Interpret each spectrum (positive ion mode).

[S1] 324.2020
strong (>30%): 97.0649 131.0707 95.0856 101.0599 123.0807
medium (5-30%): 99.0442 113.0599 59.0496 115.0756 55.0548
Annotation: Ion C14H30NO7+, likely [M+NH4]+ of C14H26O7; structure open. RT = 160 s.
Peak assignments: m/z 131.0707 C6H11O3+; m/z 115.0756 C6H11O2+; m/z 113.0599 C6H9O2+; m/z 101.0599 C5H9O2+; m/z 99.0442 C5H7O2+; m/z 97.0649 C6H9O+; m/z 95.0856 C7H11+; m/z 59.0496 C3H7O+; m/z 55.0548 C4H7+

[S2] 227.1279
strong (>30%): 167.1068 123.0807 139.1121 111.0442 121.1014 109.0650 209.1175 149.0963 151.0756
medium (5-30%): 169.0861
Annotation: Ion formula C12H19O4+; adduct and structure open. RT = 154 s.
Peak assignments: m/z 209.1175 C12H17O3+ loss of H2O; m/z 169.0861 C9H13O3+ loss of C3H6O; m/z 167.1068 C10H15O2+ loss of C2H4O2; m/z 151.0756 C9H11O2+ loss of C3H8O2; m/z 149.0963 C10H13O+ loss of C2H6O3; m/z 139.1121 C9H15O+ loss of C3H4O3; m/z 111.0442 C6H7O2+; m/z 109.0650 C7H9O+

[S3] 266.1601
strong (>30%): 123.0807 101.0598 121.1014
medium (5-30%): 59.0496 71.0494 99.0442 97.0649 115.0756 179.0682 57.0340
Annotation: Ion C11H24NO6+, likely [M+NH4]+ of C11H20O6; structure open. RT = 149 s.
Peak assignments: m/z 115.0756 C6H11O2+; m/z 101.0598 C5H9O2+; m/z 99.0442 C5H7O2+; m/z 97.0649 C6H9O+; m/z 71.0494 C4H7O+; m/z 59.0496 C3H7O+; m/z 57.0340 C3H5O+

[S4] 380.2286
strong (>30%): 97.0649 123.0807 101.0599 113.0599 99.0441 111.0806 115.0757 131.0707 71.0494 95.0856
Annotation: Ion formula C17H34NO8+; adduct and structure open. RT = 159 s.
Peak assignments: m/z 131.0707 C6H11O3+; m/z 115.0757 C6H11O2+; m/z 113.0599 C6H9O2+; m/z 111.0806 C7H11O+; m/z 101.0599 C5H9O2+; m/z 99.0441 C5H7O2+; m/z 97.0649 C6H9O+; m/z 95.0856 C7H11+; m/z 71.0494 C4H7O+

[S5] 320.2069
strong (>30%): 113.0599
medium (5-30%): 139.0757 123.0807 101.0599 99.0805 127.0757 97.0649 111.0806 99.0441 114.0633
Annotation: Ion C15H30NO6+, likely [M+NH4]+ of C15H26O6; structure open. RT = 164 s.
Structure candidates for C15H26O6 [M+NH4]+, most likely first: CC1(C)OCC(C2OC(C)(C)OC2C2COC(C)(C)O2)O1 (21%); none of these (79%)
Peak assignments: m/z 139.0757 C8H11O2+; m/z 127.0757 C7H11O2+; m/z 113.0599 C6H9O2+; m/z 111.0806 C7H11O+; m/z 101.0599 C5H9O2+; m/z 99.0805 C6H11O+; m/z 99.0441 C5H7O2+; m/z 97.0649 C6H9O+

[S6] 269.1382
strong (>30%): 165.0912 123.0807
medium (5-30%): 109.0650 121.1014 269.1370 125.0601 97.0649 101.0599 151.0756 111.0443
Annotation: Ion formula C14H21O5+; adduct and structure open. This ion alone may not settle the call. RT = 174 s.
Peak assignments: m/z 269.1370 precursor; m/z 165.0912 C10H13O2+; m/z 151.0756 C9H11O2+; m/z 125.0601 C7H9O2+; m/z 111.0443 C6H7O2+; m/z 109.0650 C7H9O+; m/z 101.0599 C5H9O2+; m/z 97.0649 C6H9O+

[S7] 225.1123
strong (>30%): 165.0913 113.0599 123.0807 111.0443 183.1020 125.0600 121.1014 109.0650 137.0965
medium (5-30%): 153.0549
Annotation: Ion formula C12H17O4+; adduct and structure open. RT = 159 s.
Peak assignments: m/z 183.1020 C10H15O3+ loss of C2H2O; m/z 165.0913 C10H13O2+ loss of C2H4O2; m/z 153.0549 C8H9O3+ loss of C4H8O; m/z 125.0600 C7H9O2+; m/z 113.0599 C6H9O2+; m/z 111.0443 C6H7O2+; m/z 109.0650 C7H9O+

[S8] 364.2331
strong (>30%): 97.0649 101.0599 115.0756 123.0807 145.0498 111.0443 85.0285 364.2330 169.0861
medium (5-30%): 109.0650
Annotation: Ion C17H34NO7+, likely [M+NH4]+ of C17H30O7; structure open. RT = 168 s.
Peak assignments: m/z 364.2330 precursor; m/z 169.0861 C9H13O3+; m/z 145.0498 C6H9O4+; m/z 115.0756 C6H11O2+; m/z 111.0443 C6H7O2+; m/z 109.0650 C7H9O+; m/z 101.0599 C5H9O2+; m/z 97.0649 C6H9O+; m/z 85.0285 C4H5O2+

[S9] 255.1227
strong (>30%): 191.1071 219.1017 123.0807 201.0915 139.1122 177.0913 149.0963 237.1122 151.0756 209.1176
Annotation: Ion formula C13H19O5+; adduct and structure open. RT = 161 s.
Peak assignments: m/z 237.1122 C13H17O4+ loss of H2O; m/z 219.1017 C13H15O3+ loss of 2 H2O; m/z 209.1176 C12H17O3+ loss of CH2O2; m/z 201.0915 C13H13O2+ loss of 3 H2O; m/z 191.1071 C12H15O2+ loss of CH2O2 + H2O; m/z 177.0913 C11H13O2+ loss of C2H6O3; m/z 151.0756 C9H11O2+; m/z 149.0963 C10H13O+; m/z 139.1122 C9H15O+

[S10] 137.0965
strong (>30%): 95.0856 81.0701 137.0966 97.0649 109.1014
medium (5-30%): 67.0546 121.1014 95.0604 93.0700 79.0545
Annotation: Ion formula C9H13O+; adduct and structure open. RT = 162 s.
Peak assignments: m/z 109.1014 C8H13+ loss of CO; m/z 97.0649 C6H9O+ loss of C3H4; m/z 95.0856 C7H11+ loss of C2H2O; m/z 93.0700 C7H9+ loss of C2H4O; m/z 81.0701 C6H9+ loss of C3H4O; m/z 79.0545 C6H7+ loss of C3H6O; m/z 67.0546 C5H7+ loss of C4H6O

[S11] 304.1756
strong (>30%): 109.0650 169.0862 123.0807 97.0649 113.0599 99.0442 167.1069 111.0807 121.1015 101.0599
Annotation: Ion C14H26NO6+, likely [M+NH4]+ of C14H22O6; structure open. RT = 184 s.
Peak assignments: m/z 169.0862 C9H13O3+; m/z 167.1069 C10H15O2+; m/z 113.0599 C6H9O2+; m/z 111.0807 C7H11O+; m/z 109.0650 C7H9O+; m/z 101.0599 C5H9O2+; m/z 99.0442 C5H7O2+; m/z 97.0649 C6H9O+

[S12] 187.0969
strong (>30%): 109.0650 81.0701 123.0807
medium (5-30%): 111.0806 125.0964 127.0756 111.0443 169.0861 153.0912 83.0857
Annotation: Ion formula C9H15O4+; adduct and structure open. RT = 159 s.
Peak assignments: m/z 169.0861 C9H13O3+ loss of H2O; m/z 127.0756 C7H11O2+ loss of C2H4O2; m/z 125.0964 C8H13O+ loss of CH2O3; m/z 111.0806 C7H11O+ loss of C2H4O3; m/z 111.0443 C6H7O2+ loss of C3H8O2; m/z 109.0650 C7H9O+ loss of C2H6O3; m/z 83.0857 C6H11+; m/z 81.0701 C6H9+

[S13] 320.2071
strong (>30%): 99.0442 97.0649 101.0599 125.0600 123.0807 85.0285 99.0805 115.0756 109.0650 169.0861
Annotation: Ion C15H30NO6+, likely [M+NH4]+ of C15H26O6; structure open. RT = 175 s.
Structure candidates for C15H26O6 [M+NH4]+, most likely first: CC1(C)OCC(C2OC(C)(C)OC2C2COC(C)(C)O2)O1 (22%); CC1(C)OCC(C2OC(C)(C)OC3COC(C)(C)OC32)O1 (4%); none of these (74%)
Peak assignments: m/z 169.0861 C9H13O3+; m/z 125.0600 C7H9O2+; m/z 115.0756 C6H11O2+; m/z 109.0650 C7H9O+; m/z 101.0599 C5H9O2+; m/z 99.0805 C6H11O+; m/z 99.0442 C5H7O2+; m/z 97.0649 C6H9O+; m/z 85.0285 C4H5O2+

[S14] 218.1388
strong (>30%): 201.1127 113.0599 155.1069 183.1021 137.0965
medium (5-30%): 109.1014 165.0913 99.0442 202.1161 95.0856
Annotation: Ion formula C10H20NO4+; adduct and structure open. RT = 166 s.
Peak assignments: m/z 201.1127 C10H17O4+ loss of NH3; m/z 183.1021 C10H15O3+ loss of H2O + NH3; m/z 165.0913 C10H13O2+ loss of 2 H2O + NH3; m/z 155.1069 C9H15O2+ loss of CH5NO2; m/z 113.0599 C6H9O2+; m/z 109.1014 C8H13+; m/z 99.0442 C5H7O2+; m/z 95.0856 C7H11+

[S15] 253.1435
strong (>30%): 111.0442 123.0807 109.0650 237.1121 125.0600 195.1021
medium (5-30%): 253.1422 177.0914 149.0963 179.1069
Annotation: Ion formula C14H21O4+; adduct and structure open. RT = 177 s.
Peak assignments: m/z 253.1422 precursor; m/z 237.1121 C13H17O4+ loss of CH4; m/z 195.1021 C11H15O3+ loss of C3H6O; m/z 179.1069 C11H15O2+ loss of C3H6O2; m/z 177.0914 C11H13O2+ loss of C3H8O2; m/z 149.0963 C10H13O+; m/z 125.0600 C7H9O2+; m/z 111.0442 C6H7O2+; m/z 109.0650 C7H9O+

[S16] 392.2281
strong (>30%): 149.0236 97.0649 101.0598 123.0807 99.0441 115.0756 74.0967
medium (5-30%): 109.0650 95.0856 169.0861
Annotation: Ion formula C18H34NO8+; adduct and structure open. RT = 172 s.
Peak assignments: m/z 169.0861 C9H13O3+; m/z 149.0236 C8H5O3+; m/z 115.0756 C6H11O2+; m/z 109.0650 C7H9O+; m/z 101.0598 C5H9O2+; m/z 99.0441 C5H7O2+; m/z 97.0649 C6H9O+; m/z 95.0856 C7H11+

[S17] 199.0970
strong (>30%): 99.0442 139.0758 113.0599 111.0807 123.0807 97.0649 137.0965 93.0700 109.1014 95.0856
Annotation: Ion formula C10H15O4+; adduct and structure open. RT = 167 s.
Peak assignments: m/z 139.0758 C8H11O2+ loss of C2H4O2; m/z 113.0599 C6H9O2+ loss of C4H6O2; m/z 111.0807 C7H11O+ loss of C3H4O3; m/z 109.1014 C8H13+ loss of C2H2O4; m/z 99.0442 C5H7O2+; m/z 97.0649 C6H9O+; m/z 95.0856 C7H11+; m/z 93.0700 C7H9+

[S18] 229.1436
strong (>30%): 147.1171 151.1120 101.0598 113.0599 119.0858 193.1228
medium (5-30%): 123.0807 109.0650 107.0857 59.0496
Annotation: Ion formula C12H21O4+; adduct and structure open. RT = 165 s.
Peak assignments: m/z 193.1228 C12H17O2+ loss of 2 H2O; m/z 151.1120 C10H15O+ loss of C2H6O3; m/z 147.1171 C11H15+ loss of CH6O4; m/z 119.0858 C9H11+; m/z 113.0599 C6H9O2+; m/z 109.0650 C7H9O+; m/z 107.0857 C8H11+; m/z 101.0598 C5H9O2+; m/z 59.0496 C3H7O+

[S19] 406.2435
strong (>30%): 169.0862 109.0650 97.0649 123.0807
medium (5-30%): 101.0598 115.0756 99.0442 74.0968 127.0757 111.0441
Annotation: Ion C19H36NO8+, likely [M+NH4]+ of C19H32O8; structure open. RT = 162 s.
Peak assignments: m/z 169.0862 C9H13O3+; m/z 127.0757 C7H11O2+; m/z 115.0756 C6H11O2+; m/z 111.0441 C6H7O2+; m/z 109.0650 C7H9O+; m/z 101.0598 C5H9O2+; m/z 99.0442 C5H7O2+; m/z 97.0649 C6H9O+

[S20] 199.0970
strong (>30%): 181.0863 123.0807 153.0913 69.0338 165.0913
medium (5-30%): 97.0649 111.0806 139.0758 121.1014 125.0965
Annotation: Ion formula C10H15O4+; adduct and structure open. RT = 154 s.
Peak assignments: m/z 181.0863 C10H13O3+ loss of H2O; m/z 153.0913 C9H13O2+ loss of CH2O2; m/z 139.0758 C8H11O2+ loss of C2H4O2; m/z 125.0965 C8H13O+ loss of C2H2O3; m/z 111.0806 C7H11O+ loss of C3H4O3; m/z 97.0649 C6H9O+; m/z 69.0338 C4H5O+

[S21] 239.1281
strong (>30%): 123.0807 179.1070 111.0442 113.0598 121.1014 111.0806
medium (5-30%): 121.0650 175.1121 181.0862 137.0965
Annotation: Ion formula C13H19O4+; adduct and structure open. RT = 173 s.
Peak assignments: m/z 181.0862 C10H13O3+ loss of C3H6O; m/z 179.1070 C11H15O2+ loss of C2H4O2; m/z 175.1121 C12H15O+ loss of CH2O2 + H2O; m/z 121.0650 C8H9O+; m/z 113.0598 C6H9O2+; m/z 111.0806 C7H11O+; m/z 111.0442 C6H7O2+

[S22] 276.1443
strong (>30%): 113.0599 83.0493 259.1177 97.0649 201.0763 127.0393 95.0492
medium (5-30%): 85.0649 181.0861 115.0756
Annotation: Ion C12H22NO6+, likely [M+NH4]+ of C12H18O6; structure open. RT = 165 s.
Peak assignments: m/z 259.1177 C12H19O6+ loss of NH3; m/z 201.0763 C9H13O5+ loss of C3H9NO; m/z 181.0861 C10H13O3+ loss of C2H9NO3; m/z 127.0393 C6H7O3+; m/z 115.0756 C6H11O2+; m/z 113.0599 C6H9O2+; m/z 97.0649 C6H9O+; m/z 95.0492 C6H7O+; m/z 85.0649 C5H9O+; m/z 83.0493 C5H7O+

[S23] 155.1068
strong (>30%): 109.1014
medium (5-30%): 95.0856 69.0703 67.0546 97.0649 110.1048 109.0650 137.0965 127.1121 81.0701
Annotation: Ion formula C9H15O2+; adduct and structure open. RT = 180 s.
Peak assignments: m/z 127.1121 C8H15O+ loss of CO; m/z 109.1014 C8H13+ loss of CH2O2; m/z 109.0650 C7H9O+ loss of C2H6O; m/z 97.0649 C6H9O+ loss of C3H6O; m/z 95.0856 C7H11+ loss of C2H4O2; m/z 81.0701 C6H9+ loss of C3H6O2; m/z 69.0703 C5H9+ loss of C4H6O2; m/z 67.0546 C5H7+ loss of C4H8O2

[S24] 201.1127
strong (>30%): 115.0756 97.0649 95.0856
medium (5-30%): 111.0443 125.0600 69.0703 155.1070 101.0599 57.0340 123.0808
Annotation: Ion formula C10H17O4+; adduct and structure open. RT = 148 s.
Peak assignments: m/z 155.1070 C9H15O2+ loss of CH2O2; m/z 125.0600 C7H9O2+ loss of C3H8O2; m/z 115.0756 C6H11O2+ loss of C4H6O2; m/z 111.0443 C6H7O2+ loss of C4H10O2; m/z 101.0599 C5H9O2+; m/z 97.0649 C6H9O+; m/z 95.0856 C7H11+; m/z 69.0703 C5H9+; m/z 57.0340 C3H5O+

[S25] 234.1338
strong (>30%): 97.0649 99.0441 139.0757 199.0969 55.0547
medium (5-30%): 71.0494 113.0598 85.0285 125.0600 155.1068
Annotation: Ion formula C10H20NO5+; adduct and structure open. RT = 164 s.
Peak assignments: m/z 199.0969 C10H15O4+ loss of H2O + NH3; m/z 155.1068 C9H15O2+ loss of CH5NO3; m/z 139.0757 C8H11O2+ loss of C2H9NO3; m/z 125.0600 C7H9O2+; m/z 113.0598 C6H9O2+; m/z 99.0441 C5H7O2+; m/z 97.0649 C6H9O+; m/z 85.0285 C4H5O2+; m/z 71.0494 C4H7O+; m/z 55.0547 C4H7+

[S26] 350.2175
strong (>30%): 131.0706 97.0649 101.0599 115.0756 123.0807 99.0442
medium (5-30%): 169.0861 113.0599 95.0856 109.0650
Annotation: Ion C16H32NO7+, likely [M+NH4]+ of C16H28O7; structure open. RT = 161 s.
Peak assignments: m/z 169.0861 C9H13O3+; m/z 131.0706 C6H11O3+; m/z 115.0756 C6H11O2+; m/z 113.0599 C6H9O2+; m/z 109.0650 C7H9O+; m/z 101.0599 C5H9O2+; m/z 99.0442 C5H7O2+; m/z 97.0649 C6H9O+; m/z 95.0856 C7H11+

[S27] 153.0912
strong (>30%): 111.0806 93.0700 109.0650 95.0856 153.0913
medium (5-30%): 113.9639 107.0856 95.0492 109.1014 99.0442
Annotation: Ion formula C9H13O2+; adduct and structure open. RT = 156 s.
Peak assignments: m/z 153.0913 precursor; m/z 111.0806 C7H11O+ loss of C2H2O; m/z 109.1014 C8H13+ loss of CO2; m/z 109.0650 C7H9O+ loss of C2H4O; m/z 107.0856 C8H11+ loss of CH2O2; m/z 99.0442 C5H7O2+ loss of C4H6; m/z 95.0856 C7H11+ loss of C2H2O2; m/z 95.0492 C6H7O+ loss of C3H6O; m/z 93.0700 C7H9+ loss of C2H4O2

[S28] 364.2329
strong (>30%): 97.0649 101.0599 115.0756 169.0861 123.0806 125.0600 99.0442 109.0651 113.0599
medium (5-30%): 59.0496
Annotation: Ion formula C17H34NO7+; adduct and structure open. RT = 151 s.
Peak assignments: m/z 169.0861 C9H13O3+; m/z 125.0600 C7H9O2+; m/z 115.0756 C6H11O2+; m/z 113.0599 C6H9O2+; m/z 109.0651 C7H9O+; m/z 101.0599 C5H9O2+; m/z 99.0442 C5H7O2+; m/z 97.0649 C6H9O+; m/z 59.0496 C3H7O+

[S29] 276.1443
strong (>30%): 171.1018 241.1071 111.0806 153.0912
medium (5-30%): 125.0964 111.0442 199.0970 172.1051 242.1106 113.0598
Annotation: Ion C12H22NO6+, likely [M+NH4]+ of C12H18O6; structure open. RT = 179 s.
Peak assignments: m/z 241.1071 C12H17O5+ loss of H2O + NH3; m/z 199.0970 C10H15O4+ loss of C2H7NO2; m/z 171.1018 C9H15O3+; m/z 153.0912 C9H13O2+; m/z 125.0964 C8H13O+; m/z 113.0598 C6H9O2+; m/z 111.0806 C7H11O+; m/z 111.0442 C6H7O2+

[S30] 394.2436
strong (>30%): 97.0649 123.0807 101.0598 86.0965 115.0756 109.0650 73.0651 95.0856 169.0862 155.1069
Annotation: Ion formula C18H36NO8+; adduct and structure open. RT = 150 s.
Peak assignments: m/z 169.0862 C9H13O3+; m/z 155.1069 C9H15O2+; m/z 115.0756 C6H11O2+; m/z 109.0650 C7H9O+; m/z 101.0598 C5H9O2+; m/z 97.0649 C6H9O+; m/z 95.0856 C7H11+; m/z 73.0651 C4H9O+

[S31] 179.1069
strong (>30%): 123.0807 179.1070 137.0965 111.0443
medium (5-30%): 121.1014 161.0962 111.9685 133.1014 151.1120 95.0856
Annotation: Ion formula C11H15O2+; adduct and structure open. RT = 162 s.
Peak assignments: m/z 179.1070 precursor; m/z 161.0962 C11H13O+ loss of H2O; m/z 151.1120 C10H15O+ loss of CO; m/z 133.1014 C10H13+ loss of CH2O2; m/z 111.0443 C6H7O2+ loss of C5H8; m/z 95.0856 C7H11+ loss of C4H4O2

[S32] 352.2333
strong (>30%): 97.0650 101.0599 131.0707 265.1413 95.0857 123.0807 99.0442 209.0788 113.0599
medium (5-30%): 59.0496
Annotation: Ion C16H34NO7+, likely [M+NH4]+ of C16H30O7; structure open. RT = 160 s.
Peak assignments: m/z 131.0707 C6H11O3+; m/z 113.0599 C6H9O2+; m/z 101.0599 C5H9O2+; m/z 99.0442 C5H7O2+; m/z 97.0650 C6H9O+; m/z 95.0857 C7H11+; m/z 59.0496 C3H7O+

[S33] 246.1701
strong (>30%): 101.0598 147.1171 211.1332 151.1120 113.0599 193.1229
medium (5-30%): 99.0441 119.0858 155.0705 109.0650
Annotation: Ion C12H24NO4+, likely [M+NH4]+ of C12H20O4; structure open. RT = 166 s.
Peak assignments: m/z 211.1332 C12H19O3+ loss of H2O + NH3; m/z 193.1229 C12H17O2+ loss of 2 H2O + NH3; m/z 151.1120 C10H15O+ loss of C2H9NO3; m/z 147.1171 C11H15+ loss of CH9NO4; m/z 119.0858 C9H11+; m/z 113.0599 C6H9O2+; m/z 109.0650 C7H9O+; m/z 101.0598 C5H9O2+; m/z 99.0441 C5H7O2+

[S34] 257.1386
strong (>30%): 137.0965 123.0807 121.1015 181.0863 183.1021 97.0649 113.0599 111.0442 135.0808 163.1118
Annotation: Ion formula C13H21O5+; adduct and structure open. RT = 183 s.
Peak assignments: m/z 183.1021 C10H15O3+ loss of C3H6O2; m/z 181.0863 C10H13O3+ loss of C3H8O2; m/z 163.1118 C11H15O+ loss of C2H6O4; m/z 135.0808 C9H11O+; m/z 113.0599 C6H9O2+; m/z 111.0442 C6H7O2+; m/z 97.0649 C6H9O+

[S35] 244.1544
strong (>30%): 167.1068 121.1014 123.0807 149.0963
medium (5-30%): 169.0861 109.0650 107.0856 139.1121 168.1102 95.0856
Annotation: Ion formula C12H22NO4+; adduct and structure open. RT = 169 s.
Peak assignments: m/z 169.0861 C9H13O3+ loss of C3H9NO; m/z 167.1068 C10H15O2+ loss of C2H7NO2; m/z 149.0963 C10H13O+ loss of C2H9NO3; m/z 139.1121 C9H15O+; m/z 109.0650 C7H9O+; m/z 107.0856 C8H11+; m/z 95.0856 C7H11+

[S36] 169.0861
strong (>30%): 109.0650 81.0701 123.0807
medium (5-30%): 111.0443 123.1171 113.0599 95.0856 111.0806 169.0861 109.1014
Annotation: Ion formula C9H13O3+; adduct and structure open. RT = 162 s.
Peak assignments: m/z 169.0861 precursor; m/z 113.0599 C6H9O2+ loss of C3H4O; m/z 111.0806 C7H11O+ loss of C2H2O2; m/z 111.0443 C6H7O2+ loss of C3H6O; m/z 109.0650 C7H9O+ loss of C2H4O2; m/z 95.0856 C7H11+ loss of C2H2O3; m/z 81.0701 C6H9+ loss of C3H4O3

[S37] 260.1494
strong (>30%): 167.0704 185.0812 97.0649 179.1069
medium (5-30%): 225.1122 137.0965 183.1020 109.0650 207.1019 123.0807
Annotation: Ion formula C12H22NO5+; adduct and structure open. RT = 160 s.
Peak assignments: m/z 225.1122 C12H17O4+ loss of H2O + NH3; m/z 207.1019 C12H15O3+ loss of 2 H2O + NH3; m/z 185.0812 C9H13O4+ loss of C3H9NO; m/z 183.1020 C10H15O3+ loss of C2H7NO2; m/z 179.1069 C11H15O2+ loss of CH7NO3; m/z 167.0704 C9H11O3+ loss of C3H11NO2; m/z 109.0650 C7H9O+; m/z 97.0649 C6H9O+

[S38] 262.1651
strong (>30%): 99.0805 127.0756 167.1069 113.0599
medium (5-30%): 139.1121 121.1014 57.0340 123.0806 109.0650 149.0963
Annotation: Ion C12H24NO5+, likely [M+NH4]+ of C12H20O5; structure open. RT = 173 s.
Peak assignments: m/z 167.1069 C10H15O2+ loss of C2H9NO3; m/z 149.0963 C10H13O+; m/z 139.1121 C9H15O+; m/z 127.0756 C7H11O2+; m/z 113.0599 C6H9O2+; m/z 109.0650 C7H9O+; m/z 99.0805 C6H11O+; m/z 57.0340 C3H5O+

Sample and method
Organism or sample type: Mus musculus
Mass spectrometer: Q Exactive
Sample: material: feces; treatment: mono-colonized with Bacteroides massiliensis
Title: Mono-Colonized GF Reporter Mice
